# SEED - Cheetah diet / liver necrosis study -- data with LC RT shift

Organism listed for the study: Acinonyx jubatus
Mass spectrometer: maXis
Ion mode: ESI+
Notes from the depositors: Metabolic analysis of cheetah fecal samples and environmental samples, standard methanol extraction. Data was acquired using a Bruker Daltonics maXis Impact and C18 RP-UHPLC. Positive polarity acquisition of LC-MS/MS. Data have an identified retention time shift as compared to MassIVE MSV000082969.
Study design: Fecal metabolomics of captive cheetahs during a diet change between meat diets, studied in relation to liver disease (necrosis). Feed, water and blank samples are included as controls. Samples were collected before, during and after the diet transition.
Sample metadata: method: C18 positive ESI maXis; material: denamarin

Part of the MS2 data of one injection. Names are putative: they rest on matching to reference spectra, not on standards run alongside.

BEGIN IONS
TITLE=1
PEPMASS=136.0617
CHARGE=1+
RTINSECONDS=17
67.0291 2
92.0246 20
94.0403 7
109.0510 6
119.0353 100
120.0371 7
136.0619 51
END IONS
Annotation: Adenine, C5H5N5, [M+H]+, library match (level 2). SMILES c12ncnc(N)c1nc[nH]2 A positional isomer or stereoisomer could give the same spectrum. Belongs to Imidazopyrimidines.
Annotated peaks: 67.0291: C3H3N2+ loss of C2H3N3; 92.0246: C4H2N3+ loss of CH4N2; 94.0403: C4H4N3+ loss of CH2N2; 109.0510: C4H5N4+ loss of HCN; 119.0353: C5H3N4+ loss of NH3; 136.0619: precursor

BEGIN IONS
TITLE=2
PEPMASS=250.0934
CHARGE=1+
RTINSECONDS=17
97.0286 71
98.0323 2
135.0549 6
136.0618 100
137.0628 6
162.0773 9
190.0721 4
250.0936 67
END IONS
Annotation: Ion formula C10H12N5O3+; adduct and structure open.
Annotated peaks: 97.0286: C5H5O2+; 135.0549: C7H7N2O+; 136.0618: C5H6N5+; 162.0773: C7H8N5+ loss of C3H4O3; 250.0936: precursor

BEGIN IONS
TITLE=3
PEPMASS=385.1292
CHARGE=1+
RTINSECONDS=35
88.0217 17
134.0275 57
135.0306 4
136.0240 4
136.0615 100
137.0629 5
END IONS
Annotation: [M+H]+ of C14H20N6O5S: S-adenosylhomocysteine, Nc1ncnc2c1ncn2C1OC(CSCCC(N)C(=O)O)C(O)C1O. Likely class: 5'-deoxyribonucleosides.
Chance of each structure for C14H20N6O5S [M+H]+: S-adenosylhomocysteine, Nc1ncnc2c1ncn2C1OC(CSCCC(N)C(=O)O)C(O)C1O: 0.91; not listed: 0.09
Annotated peaks: 88.0217: C3H6NS+; 134.0275: C4H8NO2S+; 136.0615: C5H6N5+ protonated adenine

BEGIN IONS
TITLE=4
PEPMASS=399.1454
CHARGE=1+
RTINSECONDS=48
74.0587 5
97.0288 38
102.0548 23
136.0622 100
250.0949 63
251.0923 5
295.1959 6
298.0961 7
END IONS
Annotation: Neutral formula C15H22N6O5S ([M+H]+); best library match S-adenosyl-L-methionine, SMILES C[S+](CCC(N)C(=O)[O-])CC1OC(n2cnc3c(N)ncnc32)C(O)C1O. A positional isomer or stereoisomer could give the same spectrum.
Annotated peaks: 97.0288: C5H5O2+; 102.0548: C4H8NO2+; 136.0622: C5H6N5+ protonated adenine; 250.0949: C12H14N2O4+•; 298.0961: C11H16N5O3S+

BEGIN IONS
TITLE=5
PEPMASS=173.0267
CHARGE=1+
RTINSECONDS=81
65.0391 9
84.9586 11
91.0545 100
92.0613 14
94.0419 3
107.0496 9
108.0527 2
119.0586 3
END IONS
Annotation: Level 2: p-Toluenesulfonic acid | C7H8O3S | [M+H]+ | Cc1ccc(S(=O)(=O)O)cc1.
Annotated peaks: 65.0391: C5H5+; 91.0545: C7H7+ loss of H2O3S; 92.0613: C7H8+•; 107.0496: C7H7O+ loss of H2O2S

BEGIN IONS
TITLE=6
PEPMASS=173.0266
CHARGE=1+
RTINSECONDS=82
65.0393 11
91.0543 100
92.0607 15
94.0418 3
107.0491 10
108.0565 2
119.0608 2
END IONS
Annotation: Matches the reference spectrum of p-Toluenesulfonic acid. Formula C7H8O3S, ion [M+H]+, structure OS(=O)(=O)c1ccc(C)cc1.
Annotated peaks: 65.0393: C5H5+; 91.0543: C7H7+ loss of H2O3S; 107.0491: C7H7O+ loss of H2O2S

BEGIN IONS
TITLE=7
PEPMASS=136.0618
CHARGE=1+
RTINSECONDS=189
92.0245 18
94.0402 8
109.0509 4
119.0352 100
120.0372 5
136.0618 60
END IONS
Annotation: Ion formula C5H6N5+; adduct and structure open. Likely class: Imidazopyrimidines.
Annotated peaks: 92.0245: C4H2N3+ loss of CH4N2; 94.0402: C4H4N3+ loss of CH2N2; 109.0509: C4H5N4+ loss of HCN; 119.0352: C5H3N4+ loss of NH3; 136.0618: precursor

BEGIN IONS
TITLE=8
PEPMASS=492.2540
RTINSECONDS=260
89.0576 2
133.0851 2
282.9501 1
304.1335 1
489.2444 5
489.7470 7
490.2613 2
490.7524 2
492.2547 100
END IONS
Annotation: No annotation.

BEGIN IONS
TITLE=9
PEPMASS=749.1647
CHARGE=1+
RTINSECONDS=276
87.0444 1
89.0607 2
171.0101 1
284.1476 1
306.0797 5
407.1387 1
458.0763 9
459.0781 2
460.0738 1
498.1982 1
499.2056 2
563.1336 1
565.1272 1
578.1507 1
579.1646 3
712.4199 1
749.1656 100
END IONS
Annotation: Ion formula C37H37N2O9S3+; adduct and structure open.
Annotated peaks: 87.0444: C4H7O2+; 284.1476: C18H22NS+; 306.0797: C15H16NO4S+; 458.0763: C19H24NO6S3+; 460.0738: C18H22NO9S2+; 498.1982: C30H30N2O3S+•; 499.2056: C30H31N2O3S+; 749.1656: precursor

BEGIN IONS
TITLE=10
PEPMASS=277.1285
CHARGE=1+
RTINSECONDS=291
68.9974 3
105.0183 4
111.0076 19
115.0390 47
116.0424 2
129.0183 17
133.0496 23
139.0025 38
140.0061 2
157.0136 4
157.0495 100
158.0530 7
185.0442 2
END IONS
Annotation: Triethyl citrate, C12H20O7, [M+H]+, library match (level 2). SMILES O=C(CC(O)(CC(=O)OCC)C(=O)OCC)OCC No standard was run, so an isomer is possible. Compound class: Organic acids and derivatives > Carboxylic acids and derivatives.
Annotated peaks: 68.9974: C3HO2+; 105.0183: C3H5O4+; 111.0076: C5H3O3+; 115.0390: C5H7O3+; 129.0183: C5H5O4+; 133.0496: C5H9O4+; 157.0495: C7H9O4+

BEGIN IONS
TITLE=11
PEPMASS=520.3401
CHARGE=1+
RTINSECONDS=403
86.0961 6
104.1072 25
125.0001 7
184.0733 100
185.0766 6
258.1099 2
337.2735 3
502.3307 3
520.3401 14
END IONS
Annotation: Level 3: LPC 18:2 | C26H50NO7P | [M+H]+. Double-bond position and branching are not determined.
Annotated peaks: 86.0961: C5H12N+; 104.1072: C5H14NO+; 125.0001: C2H6O4P+; 184.0733: C5H15NO4P+; 520.3401: precursor

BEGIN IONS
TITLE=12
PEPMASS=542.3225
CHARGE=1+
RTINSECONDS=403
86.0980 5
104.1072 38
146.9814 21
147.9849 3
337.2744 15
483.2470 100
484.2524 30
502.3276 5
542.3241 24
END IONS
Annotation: Ion C26H50NNaO7P+, likely [M+Na]+ of C26H50NO7P; structure open. Likely class: Glycerophospholipids.
Annotated peaks: 104.1072: C5H14NO+; 146.9814: C2H5NaO4P+; 337.2744: C21H37O3+; 483.2470: C23H41NaO7P+ loss of C3H9N; 542.3241: precursor

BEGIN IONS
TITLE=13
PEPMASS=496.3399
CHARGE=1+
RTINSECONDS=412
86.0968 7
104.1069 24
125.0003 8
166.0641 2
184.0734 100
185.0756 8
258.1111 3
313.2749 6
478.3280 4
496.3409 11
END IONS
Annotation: lysophosphatidylcholine; LPC 16:0; C24H50NO7P; [M+H]+.
Annotated peaks: 86.0968: C5H12N+; 104.1069: C5H14NO+; 125.0003: C2H6O4P+; 184.0734: C5H15NO4P+; 313.2749: C19H37O3+; 496.3409: precursor

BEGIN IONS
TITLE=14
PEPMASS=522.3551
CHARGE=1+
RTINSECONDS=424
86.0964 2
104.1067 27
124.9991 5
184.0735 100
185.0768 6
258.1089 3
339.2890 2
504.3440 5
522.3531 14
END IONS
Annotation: Fragments are those of a lysophosphatidylcholine. Mass fits LPC 18:1, C26H52NO7P, as [M+H]+.
Annotated peaks: 104.1067: C5H14NO+; 124.9991: C2H6O4P+; 184.0735: C5H15NO4P+; 504.3440: C26H51NO6P+ loss of H2O; 522.3531: precursor

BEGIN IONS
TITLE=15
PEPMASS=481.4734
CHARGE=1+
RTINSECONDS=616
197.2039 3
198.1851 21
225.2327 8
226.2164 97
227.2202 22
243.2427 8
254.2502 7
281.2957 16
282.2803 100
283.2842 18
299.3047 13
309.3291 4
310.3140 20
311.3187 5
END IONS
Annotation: Ion C30H61N2O2+, likely [M+H]+ of C30H60N2O2; structure open.
Chance of each structure for C30H60N2O2 [M+H]+: CCCCCCCCCCCCCCCC(=O)NCCNC(=O)CCCCCCCCCCC (in silico): 0.18; not listed: 0.82
Annotated peaks: 198.1851: C12H24NO+; 225.2327: C14H29N2+; 226.2164: C14H28NO+; 243.2427: C14H31N2O+; 281.2957: C18H37N2+; 282.2803: C18H36NO+; 299.3047: C18H39N2O+

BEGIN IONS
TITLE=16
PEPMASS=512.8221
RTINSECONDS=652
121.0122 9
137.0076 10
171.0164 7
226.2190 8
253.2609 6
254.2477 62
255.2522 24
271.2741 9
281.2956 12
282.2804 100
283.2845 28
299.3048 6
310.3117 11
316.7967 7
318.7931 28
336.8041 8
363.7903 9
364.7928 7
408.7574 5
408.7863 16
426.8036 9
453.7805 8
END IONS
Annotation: Unassigned.

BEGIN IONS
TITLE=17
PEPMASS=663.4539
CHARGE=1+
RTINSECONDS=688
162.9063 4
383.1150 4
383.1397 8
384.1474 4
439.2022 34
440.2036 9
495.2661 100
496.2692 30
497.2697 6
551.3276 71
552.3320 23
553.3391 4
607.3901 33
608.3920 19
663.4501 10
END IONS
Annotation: Level 2: Tris(2,4-di-tert-butylphenyl)phosphate | C42H63O4P | [M+H]+ | CC(C)(C)c1ccc(OP(=O)(Oc2ccc(C(C)(C)C)cc2C(C)(C)C)Oc2ccc(C(C)(C)C)cc2C(C)(C)C)c(C(C)(C)C)c1. Class: Organic acids and derivatives > Organic phosphoric acids and derivatives.
Annotated peaks: 383.1397: C22H24O4P+; 439.2022: C26H32O4P+; 495.2661: C30H40O4P+; 551.3276: C34H48O4P+; 607.3901: C38H56O4P+ loss of C4H8; 663.4501: precursor

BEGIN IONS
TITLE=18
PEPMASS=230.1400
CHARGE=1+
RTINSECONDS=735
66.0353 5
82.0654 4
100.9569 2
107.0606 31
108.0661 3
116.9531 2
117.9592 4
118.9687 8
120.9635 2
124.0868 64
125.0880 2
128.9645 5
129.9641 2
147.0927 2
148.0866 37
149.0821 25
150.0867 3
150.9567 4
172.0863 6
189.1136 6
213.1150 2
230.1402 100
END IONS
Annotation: Ion formula C12H16N5+; adduct and structure open. Likely class: Diazines.
Annotated peaks: 82.0654: C5H8N+; 107.0606: C6H7N2+; 124.0868: C6H10N3+; 148.0866: C8H10N3+ loss of C4H6N2; 149.0821: C7H9N4+ loss of C5H7N; 172.0863: C10H10N3+ loss of C2H6N2; 189.1136: C10H13N4+ loss of C2H3N; 230.1402: precursor
